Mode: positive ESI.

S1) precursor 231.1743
> 231.1743|1.00 (C16H23O+ precursor)
> 213.1638|0.54 (C16H21+ (loss of H2O))
> 157.1008|0.22
> 143.0851|0.13 (C11H11+ (loss of C5H12O))
> 131.0853|0.16
> 121.1007|0.75
> 119.0849|0.20 (C9H11+)
> 109.1003|0.12 (C8H13+)
> 107.0854|0.22 (C8H11+)
> 105.0692|0.32 (C8H9+)
> 95.0849|0.21 (C7H11+)
> 93.0691|0.34 (C7H9+)
> 91.0534|0.21 (C7H7+)
> 81.0690|0.33 (C6H9+)
Interpretation: The ion is C16H23O+. Retention time: 726 s.

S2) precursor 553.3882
> 535.3798|0.17
> 277.2165|1.00 (C18H29O2+)
> 259.2057|0.14 (C18H27O+)
> 147.1168|0.16
> 145.1010|0.14
> 135.1168|0.26
> 133.1012|0.16
> 121.1007|0.28
> 119.0854|0.19 (C9H11+)
> 109.1008|0.15 (C8H13+)
> 107.0850|0.23 (C8H11+)
> 95.0848|0.22 (C7H11+)
> 93.0692|0.24 (C7H9+)
> 81.0689|0.14 (C6H9+)
Interpretation: The ion is C35H53O5+. Retention time: 727 s.

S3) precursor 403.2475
> 325.2161|0.23 (C22H29O2+ (loss of C2H6O3))
> 301.2164|0.32
> 283.2056|0.85 (C20H27O+)
> 265.1953|1.00 (C20H25+)
> 223.1482|0.52 (C17H19+)
> 209.1327|0.26 (C16H17+)
> 195.1166|0.22 (C15H15+)
> 181.1011|0.25 (C14H13+)
> 171.1166|0.20
> 157.1008|0.20
> 145.1009|0.31
> 131.0847|0.18
> 111.0798|0.32
> 93.0690|0.22 (C7H9+)
Interpretation: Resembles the [M+H]+ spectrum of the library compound (CC(=O)OC1CCC2(C)C(=CCC3C2CCC2(C)C3CC3OC32C(C)OC(C)=O)C1, m/z 417.2636); the precursor differs by -CH2. Ion C24H35O5+, neutral C24H34O5. Treat the relationship as a lead only. Retention time: 725 s.

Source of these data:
Organism or sample type: Dictyota pulchella
MS platform: impact II
Preparation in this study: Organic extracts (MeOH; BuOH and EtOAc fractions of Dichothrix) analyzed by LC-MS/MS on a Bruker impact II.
Dataset: Sea Urchin Feeding studies
